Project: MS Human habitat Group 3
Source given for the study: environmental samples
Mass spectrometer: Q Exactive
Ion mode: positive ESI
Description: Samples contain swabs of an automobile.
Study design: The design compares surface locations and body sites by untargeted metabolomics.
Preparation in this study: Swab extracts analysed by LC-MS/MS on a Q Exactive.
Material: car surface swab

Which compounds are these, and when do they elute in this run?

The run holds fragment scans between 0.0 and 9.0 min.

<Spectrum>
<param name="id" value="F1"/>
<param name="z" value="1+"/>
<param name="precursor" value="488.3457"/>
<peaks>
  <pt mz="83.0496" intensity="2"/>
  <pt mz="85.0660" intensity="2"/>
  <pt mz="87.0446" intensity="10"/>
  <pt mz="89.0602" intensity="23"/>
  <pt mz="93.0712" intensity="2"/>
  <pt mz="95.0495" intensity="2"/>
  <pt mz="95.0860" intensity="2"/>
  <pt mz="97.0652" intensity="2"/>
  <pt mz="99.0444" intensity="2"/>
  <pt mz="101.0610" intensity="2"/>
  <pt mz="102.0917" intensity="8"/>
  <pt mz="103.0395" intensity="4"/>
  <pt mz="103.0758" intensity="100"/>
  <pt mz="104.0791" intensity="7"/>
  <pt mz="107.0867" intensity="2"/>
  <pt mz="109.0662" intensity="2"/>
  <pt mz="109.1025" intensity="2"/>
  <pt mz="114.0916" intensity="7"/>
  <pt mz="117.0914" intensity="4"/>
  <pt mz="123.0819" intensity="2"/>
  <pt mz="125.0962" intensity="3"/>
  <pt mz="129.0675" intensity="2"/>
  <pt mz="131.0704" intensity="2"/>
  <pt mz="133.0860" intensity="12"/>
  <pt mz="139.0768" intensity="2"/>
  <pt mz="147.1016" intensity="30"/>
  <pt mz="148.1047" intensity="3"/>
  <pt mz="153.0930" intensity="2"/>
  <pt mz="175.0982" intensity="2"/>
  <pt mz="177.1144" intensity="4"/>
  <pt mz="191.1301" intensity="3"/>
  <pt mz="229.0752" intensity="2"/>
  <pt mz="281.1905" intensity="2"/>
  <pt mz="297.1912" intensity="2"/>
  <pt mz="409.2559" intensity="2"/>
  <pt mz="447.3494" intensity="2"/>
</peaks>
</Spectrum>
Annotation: Ion C22H50NO10+, likely [M+NH4]+ of C22H46O10; structure open. Likely class: Organooxygen compounds. tR 3.1 min.
Annotated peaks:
- 147.1016: C7H15O3+
- 103.0758: C5H11O2+
- 89.0602: C4H9O2+
- 87.0446: C4H7O2+
Chance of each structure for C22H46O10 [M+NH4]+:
- CCCOCCOCCOCCOCCOCCOCCOCCOCCOCCOC (0.49)
- COCCOCCOCCOCCOCCOCCOCCOCCOCCOC(C)C (0.14)
- something else (0.37)

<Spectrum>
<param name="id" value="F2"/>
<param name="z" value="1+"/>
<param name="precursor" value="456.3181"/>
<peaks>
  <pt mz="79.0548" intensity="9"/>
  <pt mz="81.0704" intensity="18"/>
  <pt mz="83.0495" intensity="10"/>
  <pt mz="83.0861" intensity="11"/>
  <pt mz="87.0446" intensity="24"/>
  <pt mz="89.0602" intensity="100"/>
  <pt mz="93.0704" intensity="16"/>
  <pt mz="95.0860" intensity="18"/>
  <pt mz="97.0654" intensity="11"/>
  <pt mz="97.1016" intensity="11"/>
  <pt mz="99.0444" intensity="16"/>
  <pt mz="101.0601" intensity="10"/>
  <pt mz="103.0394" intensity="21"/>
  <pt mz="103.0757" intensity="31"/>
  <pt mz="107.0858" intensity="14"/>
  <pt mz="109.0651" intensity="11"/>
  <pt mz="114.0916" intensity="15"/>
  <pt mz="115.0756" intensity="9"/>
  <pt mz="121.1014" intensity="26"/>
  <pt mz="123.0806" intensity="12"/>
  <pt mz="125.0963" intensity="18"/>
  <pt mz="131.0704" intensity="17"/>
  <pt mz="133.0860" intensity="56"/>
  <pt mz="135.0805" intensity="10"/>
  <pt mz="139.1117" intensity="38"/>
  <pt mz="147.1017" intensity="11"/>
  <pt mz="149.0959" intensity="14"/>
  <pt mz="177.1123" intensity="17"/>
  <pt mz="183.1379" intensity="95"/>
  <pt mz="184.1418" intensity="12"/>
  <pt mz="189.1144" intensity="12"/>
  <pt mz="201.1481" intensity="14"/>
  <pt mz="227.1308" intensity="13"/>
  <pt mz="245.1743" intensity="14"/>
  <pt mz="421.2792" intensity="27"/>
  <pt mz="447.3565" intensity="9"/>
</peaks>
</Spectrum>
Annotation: Ion C21H46NO9+, likely [M+NH4]+ of C21H42O9; structure open. tR 3.5 min.
Annotated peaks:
- 421.2792: C21H41O8+ loss of H2O + NH3
- 245.1743: C13H25O4+
- 227.1308: C15H17NO+•
- 201.1481: C11H21O3+
- 189.1144: C12H15NO+•
- 183.1379: C11H19O2+
- 149.0959: C10H13O+
- 147.1017: C7H15O3+
- 139.1117: C9H15O+
- 135.0805: C9H11O+
- 131.0704: C6H11O3+
- 125.0963: C8H13O+
- 123.0806: C8H11O+
- 121.1014: C9H13+
- 115.0756: C6H11O2+
- 109.0651: C7H9O+
- 107.0858: C8H11+
- 103.0757: C5H11O2+
- 103.0394: C4H7O3+
- 101.0601: C5H9O2+
- 99.0444: C5H7O2+
- 97.1016: C7H13+
- 97.0654: C6H9O+
- 95.0860: C7H11+
- 93.0704: C7H9+
- 89.0602: C4H9O2+
- 87.0446: C4H7O2+
- 83.0861: C6H11+
- 83.0495: C5H7O+
- 81.0704: C6H9+
- 79.0548: C6H7+

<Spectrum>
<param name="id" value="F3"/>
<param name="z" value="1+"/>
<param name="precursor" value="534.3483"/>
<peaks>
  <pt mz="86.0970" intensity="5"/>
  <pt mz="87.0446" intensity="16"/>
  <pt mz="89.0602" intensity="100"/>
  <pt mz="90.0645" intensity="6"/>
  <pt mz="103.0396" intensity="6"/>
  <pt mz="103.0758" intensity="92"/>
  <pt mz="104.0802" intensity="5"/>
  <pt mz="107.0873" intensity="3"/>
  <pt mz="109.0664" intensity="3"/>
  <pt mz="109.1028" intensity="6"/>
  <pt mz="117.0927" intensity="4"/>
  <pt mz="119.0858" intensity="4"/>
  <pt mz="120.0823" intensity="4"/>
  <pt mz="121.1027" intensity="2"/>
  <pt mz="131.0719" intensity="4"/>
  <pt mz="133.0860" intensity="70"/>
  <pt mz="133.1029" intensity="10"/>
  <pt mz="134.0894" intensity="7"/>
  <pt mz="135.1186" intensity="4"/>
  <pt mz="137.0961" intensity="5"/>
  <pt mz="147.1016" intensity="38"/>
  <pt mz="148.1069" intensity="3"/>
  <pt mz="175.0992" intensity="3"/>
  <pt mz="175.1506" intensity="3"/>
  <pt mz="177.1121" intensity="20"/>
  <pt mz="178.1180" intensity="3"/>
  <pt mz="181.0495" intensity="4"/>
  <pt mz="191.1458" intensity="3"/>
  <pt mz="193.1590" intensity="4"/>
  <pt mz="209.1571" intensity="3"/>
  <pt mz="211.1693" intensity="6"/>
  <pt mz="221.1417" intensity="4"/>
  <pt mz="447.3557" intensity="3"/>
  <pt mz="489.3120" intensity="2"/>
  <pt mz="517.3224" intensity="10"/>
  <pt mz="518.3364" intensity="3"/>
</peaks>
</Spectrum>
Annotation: Ion C23H52NO12+, likely [M+NH4]+ of C23H48O12; structure open. Likely class: Organooxygen compounds. tR 2.6 min.
Annotated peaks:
- 517.3224: C23H49O12+ loss of NH3
- 211.1693: C13H23O2+
- 193.1590: C13H21O+
- 181.0495: C9H9O4+
- 147.1016: C7H15O3+
- 137.0961: C9H13O+
- 119.0858: C9H11+
- 103.0758: C5H11O2+
- 103.0396: C4H7O3+
- 89.0602: C4H9O2+
- 87.0446: C4H7O2+
Chance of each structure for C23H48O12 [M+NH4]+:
- COCCOCCOCCOCCOCCOCCOCCOCCOCCOCCOCCO (0.47)
- something else (0.53)

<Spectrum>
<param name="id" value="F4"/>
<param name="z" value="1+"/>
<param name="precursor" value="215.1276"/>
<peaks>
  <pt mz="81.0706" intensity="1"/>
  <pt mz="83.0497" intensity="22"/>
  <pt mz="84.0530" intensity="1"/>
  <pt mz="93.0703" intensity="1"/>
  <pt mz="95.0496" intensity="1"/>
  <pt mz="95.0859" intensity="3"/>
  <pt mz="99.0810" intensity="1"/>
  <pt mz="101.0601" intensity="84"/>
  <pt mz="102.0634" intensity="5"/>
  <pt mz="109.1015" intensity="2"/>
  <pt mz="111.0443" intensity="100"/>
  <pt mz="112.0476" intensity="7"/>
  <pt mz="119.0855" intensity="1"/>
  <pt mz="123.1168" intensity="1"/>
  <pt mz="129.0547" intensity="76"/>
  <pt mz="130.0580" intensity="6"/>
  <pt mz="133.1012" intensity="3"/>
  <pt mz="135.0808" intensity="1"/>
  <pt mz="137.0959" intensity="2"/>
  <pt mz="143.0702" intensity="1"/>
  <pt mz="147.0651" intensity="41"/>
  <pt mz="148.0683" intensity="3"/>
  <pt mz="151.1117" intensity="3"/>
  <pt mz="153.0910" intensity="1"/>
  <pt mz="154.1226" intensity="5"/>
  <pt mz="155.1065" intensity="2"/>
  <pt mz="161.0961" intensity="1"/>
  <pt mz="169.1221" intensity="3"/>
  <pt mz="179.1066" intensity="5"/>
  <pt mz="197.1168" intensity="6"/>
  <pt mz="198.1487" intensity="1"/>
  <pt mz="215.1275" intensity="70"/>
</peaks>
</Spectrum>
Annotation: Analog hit: adipic acid | O=C(O)CCCCC(=O)O | [M+H]+ | delta +68.0626 | +C5H8. Formula C11H18O4, [M+H]+. The link is tentative. tR 2.8 min.
Annotated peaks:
- 215.1275: C11H19O4+ (precursor)
- 197.1168: C11H17O3+ loss of H2O
- 179.1066: C11H15O2+ loss of 2 H2O
- 169.1221: C10H17O2+ loss of CH2O2
- 153.0910: C9H13O2+ loss of C2H6O2
- 151.1117: C10H15O+ loss of CH2O2 + H2O
- 147.0651: C6H11O4+ loss of C5H8
- 129.0547: C6H9O3+ loss of C5H10O
- 123.1168: C9H15+ loss of C2H4O4
- 111.0443: C6H7O2+
- 101.0601: C5H9O2+
- 83.0497: C5H7O+

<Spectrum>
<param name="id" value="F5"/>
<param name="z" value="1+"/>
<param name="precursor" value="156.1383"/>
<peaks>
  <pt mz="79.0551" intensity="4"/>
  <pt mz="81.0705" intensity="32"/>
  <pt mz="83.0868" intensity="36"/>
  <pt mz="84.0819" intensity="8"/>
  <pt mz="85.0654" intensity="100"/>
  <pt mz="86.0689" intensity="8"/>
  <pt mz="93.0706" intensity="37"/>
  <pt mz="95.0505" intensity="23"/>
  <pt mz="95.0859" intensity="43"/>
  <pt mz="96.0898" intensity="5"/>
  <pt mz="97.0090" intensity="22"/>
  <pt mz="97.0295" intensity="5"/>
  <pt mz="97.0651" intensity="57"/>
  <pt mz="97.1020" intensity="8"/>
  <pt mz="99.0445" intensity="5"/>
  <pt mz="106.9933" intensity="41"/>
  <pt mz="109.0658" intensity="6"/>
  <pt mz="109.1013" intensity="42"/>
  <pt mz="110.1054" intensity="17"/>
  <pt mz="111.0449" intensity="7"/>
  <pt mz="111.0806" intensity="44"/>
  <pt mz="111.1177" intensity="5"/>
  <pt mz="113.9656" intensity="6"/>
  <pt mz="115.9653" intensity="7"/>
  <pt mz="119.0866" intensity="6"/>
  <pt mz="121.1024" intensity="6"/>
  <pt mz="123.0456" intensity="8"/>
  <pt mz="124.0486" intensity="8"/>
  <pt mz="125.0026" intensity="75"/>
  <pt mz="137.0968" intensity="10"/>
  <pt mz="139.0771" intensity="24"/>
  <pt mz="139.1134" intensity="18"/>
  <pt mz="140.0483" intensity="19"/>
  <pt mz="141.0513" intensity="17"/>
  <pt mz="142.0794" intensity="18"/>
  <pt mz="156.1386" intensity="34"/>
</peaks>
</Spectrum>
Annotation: Ion formula C9H18NO+; adduct and structure open. tR 2.9 min.
Annotated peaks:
- 156.1386: C9H18NO+ (precursor)
- 111.1177: C8H15+ loss of CH3NO
- 111.0806: C7H11O+ loss of C2H7N
- 109.1013: C8H13+ loss of CH5NO
- 97.1020: C7H13+ loss of C2H5NO
- 97.0651: C6H9O+ loss of C3H9N
- 95.0859: C7H11+ loss of C2H7NO
- 93.0706: C7H9+ loss of C2H9NO
- 85.0654: C5H9O+ loss of C4H9N
- 81.0705: C6H9+ loss of C3H9NO
- 79.0551: C6H7+ loss of C3H11NO

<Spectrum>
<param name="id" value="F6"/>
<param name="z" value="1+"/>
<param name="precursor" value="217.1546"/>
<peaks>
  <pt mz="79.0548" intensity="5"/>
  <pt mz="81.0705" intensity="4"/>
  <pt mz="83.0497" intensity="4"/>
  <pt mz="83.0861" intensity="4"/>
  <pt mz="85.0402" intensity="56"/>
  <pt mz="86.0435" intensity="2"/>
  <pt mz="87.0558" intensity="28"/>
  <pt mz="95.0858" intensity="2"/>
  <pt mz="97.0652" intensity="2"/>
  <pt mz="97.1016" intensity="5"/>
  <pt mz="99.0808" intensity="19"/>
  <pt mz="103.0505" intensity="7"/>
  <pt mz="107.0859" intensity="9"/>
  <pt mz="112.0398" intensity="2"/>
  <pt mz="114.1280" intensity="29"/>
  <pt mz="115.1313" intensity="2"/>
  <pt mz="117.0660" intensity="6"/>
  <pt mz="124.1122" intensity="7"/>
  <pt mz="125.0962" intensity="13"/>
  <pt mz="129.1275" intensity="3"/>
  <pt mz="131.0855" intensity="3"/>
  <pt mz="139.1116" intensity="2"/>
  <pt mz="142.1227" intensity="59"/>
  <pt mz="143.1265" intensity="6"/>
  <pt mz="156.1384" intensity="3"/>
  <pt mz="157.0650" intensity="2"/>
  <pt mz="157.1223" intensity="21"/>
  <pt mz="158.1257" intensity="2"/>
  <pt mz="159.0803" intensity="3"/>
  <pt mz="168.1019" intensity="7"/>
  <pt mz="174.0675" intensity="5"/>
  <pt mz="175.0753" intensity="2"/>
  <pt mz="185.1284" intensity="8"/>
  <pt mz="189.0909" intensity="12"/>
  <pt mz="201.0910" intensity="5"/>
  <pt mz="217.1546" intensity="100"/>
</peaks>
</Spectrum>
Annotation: Best ion formula, uncertain: C10H21N2O3+. tR 2.6 min.
Annotated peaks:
- 217.1546: C10H21N2O3+ (precursor)
- 185.1284: C9H17N2O2+ loss of CH4O
- 168.1019: C9H14NO2+ loss of CH7NO
- 157.1223: C9H17O2+ loss of CH4N2O
- 156.1384: C9H18NO+ loss of CH3NO2
- 142.1227: C8H16NO+ loss of C2H5NO2
- 139.1116: C9H15O+ loss of CH6N2O2
- 129.1275: C8H17O+ loss of C2H4N2O2
- 125.0962: C8H13O+ loss of C2H8N2O2
- 124.1122: C8H14N+ loss of C2H7NO3
- 117.0660: C4H9N2O2+
- 114.1280: C7H16N+
- 107.0859: C8H11+
- 103.0505: C3H7N2O2+
- 99.0808: C6H11O+
- 97.1016: C7H13+
- 95.0858: C7H11+
- 87.0558: C3H7N2O+
- 85.0402: C3H5N2O+
- 83.0861: C6H11+
- 83.0497: C5H7O+
- 81.0705: C6H9+
- 79.0548: C6H7+

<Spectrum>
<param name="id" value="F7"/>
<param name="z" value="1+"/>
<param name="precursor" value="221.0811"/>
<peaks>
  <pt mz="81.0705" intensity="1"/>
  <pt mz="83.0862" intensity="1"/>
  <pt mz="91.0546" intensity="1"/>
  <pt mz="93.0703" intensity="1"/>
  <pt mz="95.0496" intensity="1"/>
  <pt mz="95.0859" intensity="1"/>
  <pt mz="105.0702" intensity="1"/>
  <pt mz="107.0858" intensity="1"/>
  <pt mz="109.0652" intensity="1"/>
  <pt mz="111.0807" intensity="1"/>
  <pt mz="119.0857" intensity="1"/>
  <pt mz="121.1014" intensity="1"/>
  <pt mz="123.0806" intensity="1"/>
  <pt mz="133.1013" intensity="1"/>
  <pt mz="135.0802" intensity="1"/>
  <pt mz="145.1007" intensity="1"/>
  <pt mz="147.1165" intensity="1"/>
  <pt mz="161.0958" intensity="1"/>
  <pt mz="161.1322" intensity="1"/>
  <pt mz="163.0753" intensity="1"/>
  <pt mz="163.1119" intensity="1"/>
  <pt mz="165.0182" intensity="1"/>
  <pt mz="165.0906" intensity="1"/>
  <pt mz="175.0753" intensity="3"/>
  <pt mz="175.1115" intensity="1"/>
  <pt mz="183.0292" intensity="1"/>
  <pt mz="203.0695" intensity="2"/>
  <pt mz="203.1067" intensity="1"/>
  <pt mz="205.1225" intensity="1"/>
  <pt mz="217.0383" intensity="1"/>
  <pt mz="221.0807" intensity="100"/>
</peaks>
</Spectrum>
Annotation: Ion C12H13O4+, likely [M+H]+ of C12H12O4; structure open. tR 3.5 min.
Annotated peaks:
- 221.0807: C12H13O4+ (precursor)
- 175.0753: C11H11O2+ loss of CH2O2
- 165.0906: C10H13O2+ loss of C2O2
- 165.0182: C8H5O4+ loss of C4H8
- 163.0753: C10H11O2+ loss of C2H2O2
- 135.0802: C9H11O+ loss of C3H2O3
- 123.0806: C8H11O+ loss of C4H2O3
- 121.1014: C9H13+ loss of C3O4
- 119.0857: C9H11+
- 109.0652: C7H9O+
- 107.0858: C8H11+
- 105.0702: C8H9+
- 95.0496: C6H7O+
- 93.0703: C7H9+
- 91.0546: C7H7+
- 81.0705: C6H9+

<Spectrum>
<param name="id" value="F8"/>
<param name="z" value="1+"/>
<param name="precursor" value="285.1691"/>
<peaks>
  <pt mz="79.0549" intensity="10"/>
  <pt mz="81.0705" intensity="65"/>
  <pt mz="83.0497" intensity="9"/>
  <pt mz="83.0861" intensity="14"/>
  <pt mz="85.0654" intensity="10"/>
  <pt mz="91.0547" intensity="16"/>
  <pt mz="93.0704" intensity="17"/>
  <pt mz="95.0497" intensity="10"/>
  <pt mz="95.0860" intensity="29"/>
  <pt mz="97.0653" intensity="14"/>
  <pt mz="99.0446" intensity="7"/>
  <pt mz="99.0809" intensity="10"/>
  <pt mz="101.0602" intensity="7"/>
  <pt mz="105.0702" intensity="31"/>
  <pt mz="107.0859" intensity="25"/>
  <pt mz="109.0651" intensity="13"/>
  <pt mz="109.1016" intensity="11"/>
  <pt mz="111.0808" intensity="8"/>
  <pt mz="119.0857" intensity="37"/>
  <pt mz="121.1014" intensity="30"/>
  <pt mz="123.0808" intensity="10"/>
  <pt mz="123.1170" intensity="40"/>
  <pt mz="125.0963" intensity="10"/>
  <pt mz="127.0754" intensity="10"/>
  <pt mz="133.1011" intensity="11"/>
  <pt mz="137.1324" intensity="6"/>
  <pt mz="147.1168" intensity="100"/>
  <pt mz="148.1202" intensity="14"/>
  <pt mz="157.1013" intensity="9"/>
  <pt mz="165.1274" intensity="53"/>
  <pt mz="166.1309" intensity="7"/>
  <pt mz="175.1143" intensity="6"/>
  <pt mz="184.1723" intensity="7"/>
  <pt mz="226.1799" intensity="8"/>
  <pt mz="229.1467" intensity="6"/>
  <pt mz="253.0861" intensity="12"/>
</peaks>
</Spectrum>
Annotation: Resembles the [M+H]+ spectrum of FA 12:2;O2 (m/z 229.1434); the precursor differs by +C3H4O. Formula C15H24O5, [M+H]+. Treat the relationship as a lead only. tR 3.5 min.
Annotated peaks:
- 165.1274: C11H17O+
- 157.1013: C12H13+
- 147.1168: C11H15+
- 137.1324: C10H17+
- 127.0754: C7H11O2+
- 125.0963: C8H13O+
- 123.1170: C9H15+
- 123.0808: C8H11O+
- 121.1014: C9H13+
- 119.0857: C9H11+
- 111.0808: C7H11O+
- 109.1016: C8H13+
- 109.0651: C7H9O+
- 107.0859: C8H11+
- 105.0702: C8H9+
- 101.0602: C5H9O2+
- 99.0809: C6H11O+
- 97.0653: C6H9O+
- 95.0860: C7H11+
- 95.0497: C6H7O+
- 93.0704: C7H9+
- 91.0547: C7H7+
- 85.0654: C5H9O+
- 83.0861: C6H11+
- 83.0497: C5H7O+
- 81.0705: C6H9+
- 79.0549: C6H7+

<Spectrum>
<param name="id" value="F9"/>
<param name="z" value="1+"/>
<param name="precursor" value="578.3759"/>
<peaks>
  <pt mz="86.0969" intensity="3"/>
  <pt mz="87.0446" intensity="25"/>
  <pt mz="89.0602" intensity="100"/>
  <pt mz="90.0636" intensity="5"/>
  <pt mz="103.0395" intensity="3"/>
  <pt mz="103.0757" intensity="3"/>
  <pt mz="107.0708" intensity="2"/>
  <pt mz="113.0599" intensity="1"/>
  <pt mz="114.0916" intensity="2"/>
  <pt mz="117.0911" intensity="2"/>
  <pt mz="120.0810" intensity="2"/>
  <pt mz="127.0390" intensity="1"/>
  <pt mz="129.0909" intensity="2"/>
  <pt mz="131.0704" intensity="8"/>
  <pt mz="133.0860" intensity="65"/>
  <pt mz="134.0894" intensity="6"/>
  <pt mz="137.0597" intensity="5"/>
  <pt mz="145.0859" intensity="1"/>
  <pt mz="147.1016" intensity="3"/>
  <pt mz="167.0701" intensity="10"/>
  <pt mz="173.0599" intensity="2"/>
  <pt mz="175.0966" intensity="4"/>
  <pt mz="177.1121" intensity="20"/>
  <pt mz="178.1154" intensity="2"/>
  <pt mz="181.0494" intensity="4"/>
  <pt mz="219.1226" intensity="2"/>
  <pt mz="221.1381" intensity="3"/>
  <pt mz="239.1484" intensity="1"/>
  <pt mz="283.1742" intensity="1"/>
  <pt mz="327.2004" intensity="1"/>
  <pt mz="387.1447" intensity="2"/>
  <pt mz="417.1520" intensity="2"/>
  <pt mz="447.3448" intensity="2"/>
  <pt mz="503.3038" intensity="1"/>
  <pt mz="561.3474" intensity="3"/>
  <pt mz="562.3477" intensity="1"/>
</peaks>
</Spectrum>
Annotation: Ion C25H56NO13+, likely [M+NH4]+ of C25H52O13; structure open. Likely class: Organooxygen compounds. tR 2.6 min.
Annotated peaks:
- 175.0966: C8H15O4+
- 167.0701: C9H11O3+
- 137.0597: C8H9O2+
- 131.0704: C6H11O3+
- 89.0602: C4H9O2+
- 87.0446: C4H7O2+
Chance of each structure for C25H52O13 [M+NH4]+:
- COCCOCCOCCOCCOCCOCCOCCOCCOCCOCCOCCOCCO (0.30)
- CC(O)COCCOCCOCCOCCOCCOCCOCCOCCOCCOCCOCCO (0.13)
- OCCCOCCOCCOCCOCCOCCOCCOCCOCCOCCOCCOCCO (in silico) (0.04)
- something else (0.53)

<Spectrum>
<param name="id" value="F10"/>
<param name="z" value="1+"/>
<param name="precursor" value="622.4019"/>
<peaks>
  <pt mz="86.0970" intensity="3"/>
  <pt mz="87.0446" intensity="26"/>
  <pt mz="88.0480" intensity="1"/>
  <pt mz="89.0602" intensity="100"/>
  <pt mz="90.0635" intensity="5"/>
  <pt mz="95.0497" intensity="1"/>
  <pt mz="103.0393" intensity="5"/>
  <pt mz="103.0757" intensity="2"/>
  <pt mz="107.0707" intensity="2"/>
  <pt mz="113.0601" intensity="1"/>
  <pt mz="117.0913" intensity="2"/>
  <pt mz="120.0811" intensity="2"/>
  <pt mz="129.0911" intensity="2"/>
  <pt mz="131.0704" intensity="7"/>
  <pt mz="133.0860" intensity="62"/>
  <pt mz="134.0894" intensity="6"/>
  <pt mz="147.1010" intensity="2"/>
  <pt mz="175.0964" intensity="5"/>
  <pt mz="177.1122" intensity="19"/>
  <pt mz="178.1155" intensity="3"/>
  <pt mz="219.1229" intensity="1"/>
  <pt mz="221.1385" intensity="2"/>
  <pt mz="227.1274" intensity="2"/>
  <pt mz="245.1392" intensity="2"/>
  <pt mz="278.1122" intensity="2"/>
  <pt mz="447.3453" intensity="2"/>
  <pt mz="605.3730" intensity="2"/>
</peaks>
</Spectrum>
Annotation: Ion C27H60NO14+, likely [M+NH4]+ of C27H56O14; structure open. Likely class: Organooxygen compounds. tR 2.7 min.
Annotated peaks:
- 175.0964: C8H15O4+
- 131.0704: C6H11O3+
- 103.0393: C4H7O3+
- 89.0602: C4H9O2+
- 87.0446: C4H7O2+
Chance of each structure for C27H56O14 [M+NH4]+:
- COCCOCCOCCOCCOCCOCCOCCOCCOCCOCCOCCOCCOCCO (0.30)
- CC(O)COCCOCCOCCOCCOCCOCCOCCOCCOCCOCCOCCOCCO (in silico) (0.04)
- something else (0.66)
